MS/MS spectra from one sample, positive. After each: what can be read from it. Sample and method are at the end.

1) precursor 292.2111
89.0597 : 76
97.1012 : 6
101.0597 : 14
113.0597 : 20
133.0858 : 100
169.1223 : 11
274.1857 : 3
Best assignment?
Tentative composition C14H30NO5+. RT 216 s.
Peak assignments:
  89.0597 C4H9O2+
  97.1012 C7H13+
  101.0597 C5H9O2+
  113.0597 C6H9O2+
  133.0858 C6H13O3+

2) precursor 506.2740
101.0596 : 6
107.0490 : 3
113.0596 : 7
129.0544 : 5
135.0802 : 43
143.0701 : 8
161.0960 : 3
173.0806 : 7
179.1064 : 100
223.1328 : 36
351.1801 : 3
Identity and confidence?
Likely formula C27H36O8 ([M+NH4]+, ion C27H40NO8+). Likely class: Benzene and substituted derivatives. RT 249 s.
Peak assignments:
  101.0596 C5H9O2+
  113.0596 C6H9O2+
  129.0544 C6H9O3+
  135.0802 C9H11O+
  143.0701 C7H11O3+
  173.0806 C8H13O4+
  179.1064 C11H15O2+
  223.1328 C13H19O3+

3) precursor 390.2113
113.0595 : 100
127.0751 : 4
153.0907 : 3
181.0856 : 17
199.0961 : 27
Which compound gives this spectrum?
Likely formula C18H28O8 ([M+NH4]+, ion C18H32NO8+). Likely class: Carboxylic acids and derivatives. RT 227 s.
Ranked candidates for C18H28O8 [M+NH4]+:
  C=C(C)C(=O)OCCOCCOCCOC(=O)C1CCCCC1C(=O)O (in silico) (0.08)
  C=C(C)C(=O)OCCOCCOCCOC(=O)C1CCC(C(=O)O)CC1 (in silico) (0.08)
  none of these (0.84)
Peak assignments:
  113.0595 C6H9O2+
  181.0856 C10H13O3+
  199.0961 C10H15O4+

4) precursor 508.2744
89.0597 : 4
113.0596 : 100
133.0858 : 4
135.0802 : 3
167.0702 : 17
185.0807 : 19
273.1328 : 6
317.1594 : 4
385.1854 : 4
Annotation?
Likely formula C23H38O11 ([M+NH4]+, ion C23H42NO11+). RT 222 s.
Peak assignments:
  113.0596 C6H9O2+
  167.0702 C9H11O3+
  185.0807 C9H13O4+
  273.1328 C13H21O6+
  317.1594 C15H25O7+

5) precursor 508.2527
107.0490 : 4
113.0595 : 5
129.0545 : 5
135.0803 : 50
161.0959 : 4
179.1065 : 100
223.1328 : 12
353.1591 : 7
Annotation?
Likely formula C26H34O9 ([M+NH4]+, ion C26H38NO9+). Likely class: Benzene and substituted derivatives. RT 233 s.
Peak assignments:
  113.0595 C6H9O2+
  129.0545 C6H9O3+
  135.0803 C9H11O+
  179.1065 C11H15O2+
  223.1328 C13H19O3+
  353.1591 C18H25O7+

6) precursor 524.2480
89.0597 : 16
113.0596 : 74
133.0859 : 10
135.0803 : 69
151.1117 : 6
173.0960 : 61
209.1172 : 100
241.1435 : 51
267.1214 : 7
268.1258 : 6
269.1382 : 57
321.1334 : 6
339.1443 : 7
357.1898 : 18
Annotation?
Likely formula C26H34O10 ([M+NH4]+, ion C26H38NO10+). Likely class: Benzene and substituted derivatives. RT 200 s.
Peak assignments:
  89.0597 C4H9O2+
  113.0596 C6H9O2+
  133.0859 C6H13O3+
  135.0803 C9H11O+
  151.1117 C10H15O+
  173.0960 C12H13O+
  209.1172 C12H17O3+
  241.1435 C13H21O4+
  267.1214 C14H19O5+
  269.1382 C14H21O5+
  321.1334 C17H21O6+
  339.1443 C17H23O7+
  357.1898 C18H29O7+

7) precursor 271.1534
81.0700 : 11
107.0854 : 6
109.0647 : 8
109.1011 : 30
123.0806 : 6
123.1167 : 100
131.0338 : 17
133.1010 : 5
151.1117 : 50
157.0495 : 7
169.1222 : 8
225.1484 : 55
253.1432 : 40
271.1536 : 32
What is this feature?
Ion formula C14H23O5+; adduct and structure open. RT 196 s.
Peak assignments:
  81.0700 C6H9+
  107.0854 C8H11+
  109.0647 C7H9O+
  109.1011 C8H13+
  123.0806 C8H11O+
  123.1167 C9H15+
  131.0338 C5H7O4+
  133.1010 C10H13+
  151.1117 C10H15O+
  157.0495 C7H9O4+
  169.1222 C10H17O2+
  225.1484 C13H21O3+ loss of CH2O2
  253.1432 C14H21O4+ loss of H2O
  271.1536 C14H23O5+ (precursor)

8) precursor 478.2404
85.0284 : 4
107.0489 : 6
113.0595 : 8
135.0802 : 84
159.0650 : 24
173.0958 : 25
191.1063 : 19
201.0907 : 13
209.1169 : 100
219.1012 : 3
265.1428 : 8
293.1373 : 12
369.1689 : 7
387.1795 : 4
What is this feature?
Likely formula C25H32O8 ([M+NH4]+, ion C25H36NO8+). Likely class: Benzene and substituted derivatives. RT 225 s.
Peak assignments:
  107.0489 C7H7O+
  113.0595 C6H9O2+
  135.0802 C9H11O+
  159.0650 C7H11O4+
  173.0958 C12H13O+
  191.1063 C12H15O2+
  201.0907 C13H13O2+
  209.1169 C12H17O3+
  265.1428 C15H21O4+
  293.1373 C16H21O5+
  369.1689 C22H25O5+

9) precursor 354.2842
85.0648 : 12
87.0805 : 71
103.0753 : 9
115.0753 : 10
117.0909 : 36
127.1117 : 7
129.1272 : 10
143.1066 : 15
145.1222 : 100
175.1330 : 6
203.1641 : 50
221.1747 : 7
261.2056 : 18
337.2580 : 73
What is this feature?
Likely formula C17H36O6 ([M+NH4]+, ion C17H40NO6+). Likely class: Organooxygen compounds. RT 215 s.
Ranked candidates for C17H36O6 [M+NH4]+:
  CCOCC(C)OCC(C)OCC(C)OCC(C)OCC(C)O (0.10)
  none of these (0.90)
Peak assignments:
  85.0648 C5H9O+
  87.0805 C5H11O+
  103.0753 C5H11O2+
  115.0753 C6H11O2+
  117.0909 C6H13O2+
  127.1117 C8H15O+
  129.1272 C8H17O+
  143.1066 C8H15O2+
  145.1222 C8H17O2+
  175.1330 C9H19O3+
  221.1747 C11H25O4+
  261.2056 C14H29O4+ loss of C3H11NO2
  337.2580 C17H37O6+ loss of NH3

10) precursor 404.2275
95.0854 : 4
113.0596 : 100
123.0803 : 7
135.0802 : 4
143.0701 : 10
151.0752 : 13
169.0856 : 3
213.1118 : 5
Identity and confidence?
Likely formula C19H30O8 ([M+NH4]+, ion C19H34NO8+). Likely class: Carboxylic acids and derivatives. RT 246 s.
Peak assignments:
  95.0854 C7H11+
  113.0596 C6H9O2+
  123.0803 C8H11O+
  143.0701 C7H11O3+
  151.0752 C9H11O2+
  213.1118 C11H17O4+

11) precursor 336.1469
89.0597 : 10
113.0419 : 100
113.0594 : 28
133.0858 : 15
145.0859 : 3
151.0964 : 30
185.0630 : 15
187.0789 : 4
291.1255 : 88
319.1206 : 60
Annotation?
Tentative composition C14H26NO6S+. RT 203 s.
Peak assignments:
  89.0597 C4H9O2+
  113.0419 C6H9S+
  113.0594 C6H9O2+
  133.0858 C6H13O3+
  151.0964 C6H15O4+
  185.0630 C9H13O2S+
  291.1255 C13H23O5S+ loss of CH3NO
  319.1206 C14H23O6S+ loss of NH3

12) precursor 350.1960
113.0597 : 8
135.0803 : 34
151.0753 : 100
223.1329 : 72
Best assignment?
Tentative composition C19H28NO5+. RT 204 s.
Peak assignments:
  113.0597 C6H9O2+
  135.0803 C9H11O+
  151.0753 C9H11O2+
  223.1329 C13H19O3+

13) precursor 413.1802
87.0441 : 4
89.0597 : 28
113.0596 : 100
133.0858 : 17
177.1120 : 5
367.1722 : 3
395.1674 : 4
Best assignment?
Formula only (level 4): C20H28O9, [M+H]+. RT 194 s.
Peak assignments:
  87.0441 C4H7O2+
  89.0597 C4H9O2+
  113.0596 C6H9O2+
  133.0858 C6H13O3+
  177.1120 C8H17O4+

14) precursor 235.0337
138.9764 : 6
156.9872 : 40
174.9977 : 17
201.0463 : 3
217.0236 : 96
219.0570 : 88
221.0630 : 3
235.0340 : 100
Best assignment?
Likely formula C12H11OPS ([M+H]+, ion C12H12OPS+). Likely class: Benzene and substituted derivatives. RT 198 s.
Ranked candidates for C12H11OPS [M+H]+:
  OP(=S)(c1ccccc1)c1ccccc1 (0.41)
  OP1(S)(c2ccccc2)c2ccccc21 (in silico) (0.03)
  none of these (0.56)
Peak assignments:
  156.9872 C6H6OPS+ loss of C6H6
  235.0340 C12H12OPS+ (precursor)

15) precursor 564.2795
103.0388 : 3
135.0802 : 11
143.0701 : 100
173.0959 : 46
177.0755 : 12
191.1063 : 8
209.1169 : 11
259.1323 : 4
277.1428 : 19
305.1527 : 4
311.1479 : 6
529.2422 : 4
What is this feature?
Level 3: related to the [M+NH4]+ ion of {(Propane-2,2-diyl)bis[(4,1-phenylene)oxy]-2-hydroxypropane-3,1-diyl} bis(2-methylprop-2-enoate), C=C(C)C(=O)OCC(O)COc1ccc(C(C)(C)c2ccc(OCC(O)COC(=O)C(=C)C)cc2)cc1, with +H2O2 (+34.0055 Da). Ion C29H42NO10+, neutral C29H38O10. The scaffold is a hypothesis. RT 248 s.
Peak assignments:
  103.0388 C4H7O3+
  135.0802 C9H11O+
  143.0701 C7H11O3+
  173.0959 C12H13O+
  177.0755 C7H13O5+
  191.1063 C12H15O2+
  209.1169 C12H17O3+
  259.1323 C16H19O3+
  277.1428 C16H21O4+
  305.1527 C21H21O2+
  311.1479 C16H23O6+
  529.2422 C29H37O9+ loss of H2O + NH3

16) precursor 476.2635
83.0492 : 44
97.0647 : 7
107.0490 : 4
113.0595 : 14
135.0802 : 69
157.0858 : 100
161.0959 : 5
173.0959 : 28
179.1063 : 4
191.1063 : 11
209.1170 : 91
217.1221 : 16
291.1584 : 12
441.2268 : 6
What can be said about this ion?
Likely formula C26H34O7 ([M+NH4]+, ion C26H38NO7+). Likely class: Benzene and substituted derivatives. RT 252 s.
Peak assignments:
  83.0492 C5H7O+
  97.0647 C6H9O+
  107.0490 C7H7O+
  113.0595 C6H9O2+
  135.0802 C9H11O+
  157.0858 C8H13O3+
  161.0959 C11H13O+
  173.0959 C12H13O+
  191.1063 C12H15O2+
  209.1170 C12H17O3+
  217.1221 C14H17O2+
  291.1584 C17H23O4+
  441.2268 C26H33O6+ loss of H2O + NH3

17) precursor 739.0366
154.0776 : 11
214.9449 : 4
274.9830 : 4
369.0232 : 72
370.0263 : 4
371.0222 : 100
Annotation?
No annotation. RT 241 s.

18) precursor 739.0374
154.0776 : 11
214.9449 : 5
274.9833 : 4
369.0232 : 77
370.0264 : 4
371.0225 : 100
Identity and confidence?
Unknown. RT 252 s.

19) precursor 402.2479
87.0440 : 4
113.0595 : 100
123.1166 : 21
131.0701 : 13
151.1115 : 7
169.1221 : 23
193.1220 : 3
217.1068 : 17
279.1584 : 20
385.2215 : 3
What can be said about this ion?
Likely formula C20H32O7 ([M+NH4]+, ion C20H36NO7+). RT 251 s.
Peak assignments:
  87.0440 C4H7O2+
  113.0595 C6H9O2+
  123.1166 C9H15+
  131.0701 C6H11O3+
  151.1115 C10H15O+
  169.1221 C10H17O2+
  217.1068 C10H17O5+

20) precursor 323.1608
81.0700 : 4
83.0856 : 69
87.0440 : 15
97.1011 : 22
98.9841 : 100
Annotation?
Likely formula C14H27O6P ([M+H]+, ion C14H28O6P+). Likely class: Organic phosphoric acids and derivatives. RT 229 s.
Ranked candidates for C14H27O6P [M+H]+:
  10-Methacryloyloxydecyl dihydrogen phosphate, C=C(C)C(=O)OCCCCCCCCCCOP(=O)(O)O (0.46)
  10-phosphonooxydecyl but-2-enoate, CC=CC(=O)OCCCCCCCCCCOP(=O)(O)O (0.10)
  2-phosphonooxydecyl 2-methylprop-2-enoate, C=C(C)C(=O)OCC(CCCCCCCC)OP(=O)(O)O (0.03)
  none of these (0.41)
Peak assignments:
  81.0700 C6H9+
  83.0856 C6H11+
  87.0440 C4H7O2+
  97.1011 C7H13+
  98.9841 H4O4P+

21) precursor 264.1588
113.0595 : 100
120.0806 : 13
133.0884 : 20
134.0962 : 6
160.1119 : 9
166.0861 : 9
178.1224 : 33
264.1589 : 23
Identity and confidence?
Ion formula C15H22NO3+; adduct and structure open. RT 218 s.
Peak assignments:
  113.0595 C6H9O2+
  120.0806 C8H10N+
  134.0962 C9H12N+
  160.1119 C11H14N+
  166.0861 C9H12NO2+ loss of C6H10O
  178.1224 C11H16NO+ loss of C4H6O2
  264.1589 C15H22NO3+ (precursor)

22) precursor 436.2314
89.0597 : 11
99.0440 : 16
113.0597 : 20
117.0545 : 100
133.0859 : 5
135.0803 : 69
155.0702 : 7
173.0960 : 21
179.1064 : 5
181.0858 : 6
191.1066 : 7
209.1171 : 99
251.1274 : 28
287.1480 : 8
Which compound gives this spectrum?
Likely formula C23H30O7 ([M+NH4]+, ion C23H34NO7+). Likely class: Benzene and substituted derivatives. RT 219 s.
Ranked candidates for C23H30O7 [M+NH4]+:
  CC(=O)OCC(O)COc1ccc(C(C)(C)c2ccc(OCC(O)CO)cc2)cc1 (in silico) (0.20)
  CC(=O)OC(CO)COc1ccc(C(C)(C)c2ccc(OCC(O)CO)cc2)cc1 (in silico) (0.04)
  none of these (0.76)
Peak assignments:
  89.0597 C4H9O2+
  99.0440 C5H7O2+
  113.0597 C6H9O2+
  117.0545 C5H9O3+
  133.0859 C6H13O3+
  135.0803 C9H11O+
  155.0702 C8H11O3+
  173.0960 C12H13O+
  179.1064 C11H15O2+
  181.0858 C10H13O3+
  191.1066 C12H15O2+
  209.1171 C12H17O3+
  251.1274 C14H19O4+
  287.1480 C14H23O6+

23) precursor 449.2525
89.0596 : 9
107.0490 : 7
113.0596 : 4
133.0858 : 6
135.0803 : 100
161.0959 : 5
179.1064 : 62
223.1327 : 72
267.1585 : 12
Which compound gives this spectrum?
Likely formula C25H36O7 ([M+H]+, ion C25H37O7+). Likely class: Benzene and substituted derivatives. RT 232 s.
Ranked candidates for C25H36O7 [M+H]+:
  CC(C)(c1ccc(OCCOCCO)cc1)c1ccc(OCCOCCOCCO)cc1 (in silico) (0.14)
  CC(C)(c1ccc(OCCOCCO)cc1)c1ccc(OCCOCCO)c(CCO)c1 (0.07)
  CC(C)(c1ccc(OCCO)cc1)c1ccc(OCCOCCOCCOCCO)cc1 (in silico) (0.05)
  none of these (0.74)
Peak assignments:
  107.0490 C7H7O+
  113.0596 C6H9O2+
  135.0803 C9H11O+
  161.0959 C11H13O+
  179.1064 C11H15O2+
  223.1327 C13H19O3+
  267.1585 C15H23O4+

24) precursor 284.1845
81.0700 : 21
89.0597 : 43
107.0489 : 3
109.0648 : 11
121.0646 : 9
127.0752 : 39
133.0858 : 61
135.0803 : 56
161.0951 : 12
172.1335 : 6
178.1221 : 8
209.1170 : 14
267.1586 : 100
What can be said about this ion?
Tentative composition C15H26NO4+. RT 226 s.
Peak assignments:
  81.0700 C6H9+
  109.0648 C7H9O+
  121.0646 C8H9O+
  127.0752 C7H11O2+
  135.0803 C9H11O+
  172.1335 C9H18NO2+
  178.1221 C11H16NO+
  209.1170 C12H17O3+ loss of C3H9NO
  267.1586 C15H23O4+ loss of NH3

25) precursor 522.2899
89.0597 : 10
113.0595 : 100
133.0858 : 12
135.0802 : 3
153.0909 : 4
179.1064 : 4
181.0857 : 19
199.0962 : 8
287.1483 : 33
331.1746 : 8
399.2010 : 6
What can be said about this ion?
Likely formula C24H40O11 ([M+NH4]+, ion C24H44NO11+). Likely class: Carboxylic acids and derivatives. RT 234 s.
Peak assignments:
  89.0597 C4H9O2+
  113.0595 C6H9O2+
  133.0858 C6H13O3+
  153.0909 C9H13O2+
  179.1064 C11H15O2+
  181.0857 C10H13O3+
  199.0962 C10H15O4+
  287.1483 C14H23O6+
  331.1746 C16H27O7+

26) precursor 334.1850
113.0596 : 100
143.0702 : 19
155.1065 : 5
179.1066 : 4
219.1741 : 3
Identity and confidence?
Likely formula C15H24O7 ([M+NH4]+, ion C15H28NO7+). Likely class: Carboxylic acids and derivatives. RT 204 s.
Ranked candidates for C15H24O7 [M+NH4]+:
  C=CC(=O)OCCOCCOCCOCCOC(=O)C(=C)C (0.15)
  none of these (0.85)
Peak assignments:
  113.0596 C6H9O2+
  143.0702 C7H11O3+
  155.1065 C9H15O2+

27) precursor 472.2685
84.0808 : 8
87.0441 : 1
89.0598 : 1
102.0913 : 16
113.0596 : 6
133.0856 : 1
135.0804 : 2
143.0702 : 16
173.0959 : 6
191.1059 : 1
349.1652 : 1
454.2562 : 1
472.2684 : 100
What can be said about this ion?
Ion formula C27H38NO6+; adduct and structure open. Likely class: Benzene and substituted derivatives. RT 218 s.
Peak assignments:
  84.0808 C5H10N+
  87.0441 C4H7O2+
  102.0913 C5H12NO+
  113.0596 C6H9O2+
  135.0804 C9H11O+
  143.0702 C7H11O3+
  173.0959 C12H13O+
  191.1059 C12H15O2+
  349.1652 C19H25O6+
  454.2562 C27H36NO5+ loss of H2O
  472.2684 C27H38NO6+ (precursor)

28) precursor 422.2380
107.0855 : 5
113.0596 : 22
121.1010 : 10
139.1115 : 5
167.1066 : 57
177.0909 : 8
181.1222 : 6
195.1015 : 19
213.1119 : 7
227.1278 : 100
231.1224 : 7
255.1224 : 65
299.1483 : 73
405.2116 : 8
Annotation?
Likely formula C19H32O9 ([M+NH4]+, ion C19H36NO9+). RT 191 s.
Peak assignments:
  107.0855 C8H11+
  113.0596 C6H9O2+
  121.1010 C9H13+
  139.1115 C9H15O+
  167.1066 C10H15O2+
  177.0909 C11H13O2+
  181.1222 C11H17O2+
  195.1015 C11H15O3+
  213.1119 C11H17O4+
  227.1278 C12H19O4+
  231.1224 C11H19O5+
  405.2116 C19H33O9+ loss of NH3

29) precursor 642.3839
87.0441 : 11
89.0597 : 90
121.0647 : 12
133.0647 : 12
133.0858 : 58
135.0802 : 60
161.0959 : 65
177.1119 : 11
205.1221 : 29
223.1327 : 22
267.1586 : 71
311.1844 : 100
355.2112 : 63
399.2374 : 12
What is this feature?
Likely formula C33H52O11 ([M+NH4]+, ion C33H56NO11+). RT 238 s.
Ranked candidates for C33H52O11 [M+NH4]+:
  CC(C)(c1ccc(OCCOCCOCCOCCO)cc1)c1ccc(OCCOCCOCCOCCOCCO)cc1 (in silico) (0.19)
  none of these (0.81)
Peak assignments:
  87.0441 C4H7O2+
  89.0597 C4H9O2+
  121.0647 C8H9O+
  133.0647 C9H9O+
  133.0858 C6H13O3+
  135.0802 C9H11O+
  161.0959 C11H13O+
  177.1119 C8H17O4+
  205.1221 C13H17O2+
  223.1327 C13H19O3+
  267.1586 C15H23O4+
  311.1844 C17H27O5+
  355.2112 C19H31O6+
  399.2374 C21H35O7+

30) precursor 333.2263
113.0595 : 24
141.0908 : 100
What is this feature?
Tentative composition C17H33O6+. RT 255 s.
Peak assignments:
  113.0595 C6H9O2+
  141.0908 C8H13O2+

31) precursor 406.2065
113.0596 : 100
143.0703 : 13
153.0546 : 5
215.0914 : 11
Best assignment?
Likely formula C18H28O9 ([M+NH4]+, ion C18H32NO9+). Likely class: Carboxylic acids and derivatives. RT 198 s.
Peak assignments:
  113.0596 C6H9O2+
  143.0703 C7H11O3+
  153.0546 C8H9O3+
  215.0914 C10H15O5+

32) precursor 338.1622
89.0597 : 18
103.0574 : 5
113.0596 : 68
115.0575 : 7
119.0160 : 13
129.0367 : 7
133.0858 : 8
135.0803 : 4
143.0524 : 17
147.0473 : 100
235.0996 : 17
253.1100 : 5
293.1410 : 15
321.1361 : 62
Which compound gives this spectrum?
Ion formula C14H28NO6S+; adduct and structure open. RT 219 s.
Peak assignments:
  89.0597 C4H9O2+
  103.0574 C5H11S+
  113.0596 C6H9O2+
  115.0575 C6H11S+
  119.0160 C4H7O2S+
  129.0367 C6H9OS+
  133.0858 C6H13O3+
  135.0803 C9H11O+
  143.0524 C7H11OS+
  147.0473 C6H11O2S+
  235.0996 C10H19O4S+
  253.1100 C10H21O5S+ loss of C4H7NO
  293.1410 C13H25O5S+ loss of CH3NO
  321.1361 C14H25O6S+ loss of NH3

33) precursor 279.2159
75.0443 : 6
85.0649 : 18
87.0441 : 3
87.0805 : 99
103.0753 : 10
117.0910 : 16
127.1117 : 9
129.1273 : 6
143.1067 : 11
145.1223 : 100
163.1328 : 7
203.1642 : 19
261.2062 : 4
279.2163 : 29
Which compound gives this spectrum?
Likely formula C14H30O5 ([M+H]+, ion C14H31O5+). Likely class: Organooxygen compounds. RT 192 s.
Peak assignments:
  75.0443 C3H7O2+
  85.0649 C5H9O+
  87.0805 C5H11O+
  103.0753 C5H11O2+
  117.0910 C6H13O2+
  127.1117 C8H15O+
  129.1273 C8H17O+
  143.1067 C8H15O2+
  145.1223 C8H17O2+
  163.1328 C8H19O3+
  203.1642 C11H23O3+ loss of C3H8O2
  279.2163 C14H31O5+ (precursor)

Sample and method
Organism or sample type: Homo sapiens
Acquired on: Q Exactive
Study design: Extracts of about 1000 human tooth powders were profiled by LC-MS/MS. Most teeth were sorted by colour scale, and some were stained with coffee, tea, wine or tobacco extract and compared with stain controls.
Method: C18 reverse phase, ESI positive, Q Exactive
Extract: methanol-water (1:1)
Clinical group: no disease reported
Material: tooth powder
Study: phase2 1000 teeth
